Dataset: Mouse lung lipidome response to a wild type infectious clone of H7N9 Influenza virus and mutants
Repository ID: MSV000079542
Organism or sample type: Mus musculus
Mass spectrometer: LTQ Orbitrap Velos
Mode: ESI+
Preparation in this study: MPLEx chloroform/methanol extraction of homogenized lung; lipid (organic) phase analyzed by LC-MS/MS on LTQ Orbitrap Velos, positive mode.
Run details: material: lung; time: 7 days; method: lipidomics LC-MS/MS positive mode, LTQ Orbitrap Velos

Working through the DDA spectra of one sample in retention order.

{"spectrum_id": 1, "prec_mz": 487.2971, "precursor_charge": "1+", "rt_sec": 165, "peaks": [[319.109, 21, "C17H20O4P+"], [375.172, 100, "C21H28O4P+"], [431.235, 12, "C25H36O4P+ (loss of C4H8)"]]}
-> Likely formula C29H43O4P ([M+H]+, ion C29H44O4P+). Class: Organic phosphoric acids and derivatives. (p = 0.94).
Chance of each structure for C29H43O4P [M+H]+: CC(C)(C)c1cc2c(c(C(C)(C)C)c1)OP(=O)(O)Oc1c(cc(C(C)(C)C)cc1C(C)(C)C)C2 (0.33); CC(C)(C)c1ccc2c(C(C)(C)C)c1Cc1c(C(C)(C)C)ccc(c1C(C)(C)C)OP(=O)(O)O2 (0.04); COP1(=O)Oc2c(cc(C(C)(C)C)cc2C(C)(C)C)-c2cc(C(C)(C)C)cc(C(C)(C)C)c2O1 (0.04); CC(C)(C)c1cc2c(c(C(C)(C)C)c1)Cc1c(cc(C(C)(C)C)cc1C(C)(C)C)OP(=O)(O)O2 (0.04); other (0.55)

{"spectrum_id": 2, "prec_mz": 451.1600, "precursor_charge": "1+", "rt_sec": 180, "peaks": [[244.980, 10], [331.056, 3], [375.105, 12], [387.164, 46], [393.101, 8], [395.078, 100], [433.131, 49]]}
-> No annotation.

{"spectrum_id": 3, "prec_mz": 836.5425, "precursor_charge": "1+", "rt_sec": 187, "peaks": [[91.054, 15, "C7H7+"], [93.070, 11, "C7H9+"], [95.085, 21, "C7H11+"], [105.070, 7, "C8H9+"], [107.085, 8, "C8H11+"], [108.892, 4], [109.101, 18, "C8H13+"], [111.116, 7, "C8H15+"], [117.070, 8, "C9H9+"], [119.086, 10, "C9H11+"], [121.102, 7, "C9H13+"], [123.080, 9, "C8H11O+"], [123.116, 10, "C9H15+"], [126.862, 4], [131.085, 10, "C10H11+"], [133.101, 9, "C10H13+"], [143.086, 6, "C11H11+"], [145.102, 13, "C11H13+"], [151.147, 5, "C11H19+"], [159.117, 7, "C12H15+"], [174.869, 4], [178.139, 5], [184.073, 23], [229.004, 4], [256.182, 4], [336.374, 4], [341.304, 22, "C21H41O3+"], [345.320, 4], [385.272, 8], [423.259, 5], [543.231, 4], [546.130, 5], [558.259, 4], [573.253, 4], [651.534, 100], [659.305, 5]]}
-> Lipid: PS 40:6 (C46H78NO10P, [M+H]+).

{"spectrum_id": 4, "prec_mz": 836.5420, "precursor_charge": "1+", "rt_sec": 336, "peaks": [[91.054, 12, "C7H7+"], [93.070, 9, "C7H9+"], [95.085, 14, "C7H11+"], [97.102, 6, "C7H13+"], [105.070, 15, "C8H9+"], [107.086, 5, "C8H11+"], [109.101, 8, "C8H13+"], [117.070, 13, "C9H9+"], [123.117, 8, "C9H15+"], [131.085, 12, "C10H11+"], [145.101, 6, "C11H13+"], [159.116, 8, "C12H15+"], [207.997, 5], [265.168, 4], [295.363, 5], [341.306, 26, "C21H41O3+"], [354.295, 6], [386.375, 4], [452.012, 5], [537.971, 4], [584.441, 5], [651.533, 100], [807.633, 4], [829.646, 5]]}
-> phosphatidylserine; PS 40:6; C46H78NO10P; [M+H]+.

{"spectrum_id": 5, "prec_mz": 788.5400, "precursor_charge": "1+", "rt_sec": 432, "peaks": [[116.978, 3], [169.145, 4], [178.994, 3], [184.074, 14], [245.749, 4], [255.761, 4], [278.346, 4], [303.153, 3], [312.748, 4], [454.159, 4], [603.534, 100, "C39H71O4+"]]}
-> Fragments are those of a phosphatidylserine. Mass fits PS 36:2, C42H78NO10P, as [M+H]+. Sum composition; the individual chains are not resolved.

{"spectrum_id": 6, "prec_mz": 399.2507, "precursor_charge": "1+", "rt_sec": 512, "peaks": [[98.984, 11, "H4O4P+"], [101.096, 15, "C6H13O+"], [111.044, 4], [125.000, 5, "C2H6O4P+"], [129.055, 3], [143.010, 19, "C2H8O5P+"], [199.073, 100, "C6H16O5P+"], [243.099, 4, "C8H20O6P+"], [299.162, 20, "C12H28O6P+"]]}
-> Formula C18H39O7P, ion [M+H]+. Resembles Tri(butoxyethyl)phosphate (CCCCOCCOP(=O)(OCCOCCCC)OCCOCCCC) but not peak for peak; possibly an isomer. Compound class: Organic acids and derivatives / Organic phosphoric acids and derivatives.

{"spectrum_id": 7, "prec_mz": 788.5400, "precursor_charge": "1+", "rt_sec": 544, "peaks": [[98.890, 3], [145.853, 4], [184.073, 25], [303.056, 4], [310.867, 4], [330.302, 4], [334.251, 4], [426.834, 4], [497.024, 5], [603.534, 100, "C39H71O4+"], [604.832, 4], [615.093, 4]]}
-> Fragments are those of a phosphatidylserine. Mass fits PS 36:2, C42H78NO10P, as [M+H]+.

{"spectrum_id": 8, "prec_mz": 399.2508, "precursor_charge": "1+", "rt_sec": 574, "peaks": [[98.984, 9, "H4O4P+"], [101.096, 15, "C6H13O+"], [111.044, 5], [125.000, 6, "C2H6O4P+"], [129.055, 4], [143.010, 20, "C2H8O5P+"], [199.073, 100, "C6H16O5P+"], [243.099, 3, "C8H20O6P+"], [299.162, 20, "C12H28O6P+"]]}
-> Tentative: Tri(butoxyethyl)phosphate (C18H39O7P, [M+H]+), CCCCOCCOP(=O)(OCCOCCCC)OCCOCCCC, or a close isomer. Class: Organic acids and derivatives > Organic phosphoric acids and derivatives.

{"spectrum_id": 9, "prec_mz": 487.2967, "precursor_charge": "1+", "rt_sec": 689, "peaks": [[319.109, 20, "C17H20O4P+"], [375.172, 100, "C21H28O4P+"], [431.234, 12, "C25H36O4P+ (loss of C4H8)"]]}
-> Likely formula C29H43O4P ([M+H]+, ion C29H44O4P+). Class: Organic phosphoric acids and derivatives. (p = 0.94).
Chance of each structure for C29H43O4P [M+H]+: CC(C)(C)c1cc2c(c(C(C)(C)C)c1)OP(=O)(O)Oc1c(cc(C(C)(C)C)cc1C(C)(C)C)C2 (0.45); CC(C)(C)c1ccc2c(C(C)(C)C)c1Cc1c(C(C)(C)C)ccc(c1C(C)(C)C)OP(=O)(O)O2 (0.04); COP1(=O)Oc2c(cc(C(C)(C)C)cc2C(C)(C)C)-c2cc(C(C)(C)C)cc(C(C)(C)C)c2O1 (0.04); CC(C)(C)c1cc2c(c(C(C)(C)C)c1)Cc1c(cc(C(C)(C)C)cc1C(C)(C)C)OP(=O)(O)O2 (0.04); other (0.43)

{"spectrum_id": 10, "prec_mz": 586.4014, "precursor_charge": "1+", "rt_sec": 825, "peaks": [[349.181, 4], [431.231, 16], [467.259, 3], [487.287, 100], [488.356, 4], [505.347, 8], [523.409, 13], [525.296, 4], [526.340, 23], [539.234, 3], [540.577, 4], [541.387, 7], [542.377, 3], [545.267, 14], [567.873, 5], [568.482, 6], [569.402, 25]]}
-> No confident match or formula.

{"spectrum_id": 11, "prec_mz": 332.3309, "precursor_charge": "1+", "rt_sec": 886, "peaks": [[119.086, 100, "C9H11+"], [212.237, 25, "C14H30N+"], [332.331, 22, "precursor"]]}
-> Ion formula C23H42N+; adduct and structure open. Class: Benzene and substituted derivatives. (p = 1.00)

{"spectrum_id": 12, "prec_mz": 634.4513, "precursor_charge": "1+", "rt_sec": 887, "peaks": [[121.065, 20, "C8H9O+"], [131.070, 6, "C6H11O3+"], [133.086, 100, "C6H13O3+"], [147.080, 14, "C10H11O+"], [149.096, 6, "C10H13O+"], [163.111, 4, "C11H15O+"], [165.091, 27, "C10H13O2+"], [175.097, 3], [177.112, 22, "C8H17O4+"], [191.106, 5, "C12H15O2+"], [209.117, 11, "C12H17O3+"], [247.205, 50, "C17H27O+"], [273.222, 6, "C19H29O+"], [289.252, 3], [291.232, 85, "C19H31O2+"], [335.257, 4, "C21H35O3+"], [451.163, 8], [491.293, 3]]}
-> [M+NH4]+ of C33H60O10: Nonoxynol-9, CCCCCCCCCc1ccc(OCCOCCOCCOCCOCCOCCOCCOCCOCCO)cc1, or an isomer much like it. Class: Phenol ethers. (p = 0.97).
Chance of each structure for C33H60O10 [M+NH4]+: Nonoxynol-9, CCCCCCCCCc1ccc(OCCOCCOCCOCCOCCOCCOCCOCCOCCO)cc1 (0.26); CCC(C)CCC(CC)c1ccc(OCCOCCOCCOCCOCCOCCOCCOCCOCCO)cc1 (0.07); CCC(C)CC(C)(CC)c1ccc(OCCOCCOCCOCCOCCOCCOCCOCCOCCO)cc1 (0.06); CCCCCCC(C)(C)c1ccc(OCCOCCOCCOCCOCCOCCOCCOCCOCCO)cc1 (0.05); other (0.56)

{"spectrum_id": 13, "prec_mz": 544.3414, "precursor_charge": "1+", "rt_sec": 907, "peaks": [[104.107, 55, "C5H14NO+"], [184.073, 100, "C5H15NO4P+"], [526.329, 9, "C28H49NO6P+ (loss of H2O)"], [544.340, 14, "precursor"]]}
-> LPC 20:4, C28H50NO7P, [M+H]+; lysophosphatidylcholine by its class-specific fragments.

{"spectrum_id": 14, "prec_mz": 520.3388, "precursor_charge": "1+", "rt_sec": 914, "peaks": [[104.107, 56, "C5H14NO+"], [184.073, 100, "C5H15NO4P+"], [502.329, 9, "C26H49NO6P+ (loss of H2O)"], [520.339, 17, "precursor"]]}
-> [M+H]+ of LPC 18:2, C26H50NO7P (rule-based lipid annotation).

{"spectrum_id": 15, "prec_mz": 542.3200, "precursor_charge": "1+", "rt_sec": 919, "peaks": [[104.107, 55, "C5H14NO+"], [146.982, 19, "C2H5NaO4P+"], [337.273, 8, "C21H37O3+"], [483.248, 100, "C23H41NaO7P+ (loss of C3H9N)"]]}
-> Likely formula C26H50NO7P ([M+Na]+, ion C26H50NNaO7P+). Class: Glycerophospholipids. (p = 0.98)

{"spectrum_id": 16, "prec_mz": 520.3392, "precursor_charge": "1+", "rt_sec": 985, "peaks": [[104.107, 49, "C5H14NO+"], [184.073, 100, "C5H15NO4P+"], [502.329, 7, "C26H49NO6P+ (loss of H2O)"], [520.339, 10, "precursor"]]}
-> Lipid: LPC 18:2 (C26H50NO7P, [M+H]+). The chain is known only by its carbons and double bonds.

{"spectrum_id": 17, "prec_mz": 546.3547, "precursor_charge": "1+", "rt_sec": 1019, "peaks": [[104.107, 52, "C5H14NO+"], [184.073, 100, "C5H15NO4P+"], [528.345, 9, "C28H51NO6P+ (loss of H2O)"], [546.355, 15, "precursor"]]}
-> [M+H]+ of LPC 20:3, C28H52NO7P (rule-based lipid annotation).

{"spectrum_id": 18, "prec_mz": 496.3392, "precursor_charge": "1+", "rt_sec": 1045, "peaks": [[104.107, 46, "C5H14NO+"], [184.073, 100, "C5H15NO4P+"], [313.274, 3], [478.329, 9, "C24H49NO6P+ (loss of H2O)"], [496.340, 16, "precursor"]]}
-> Level 3: LPC 16:0 | C24H50NO7P | [M+H]+.
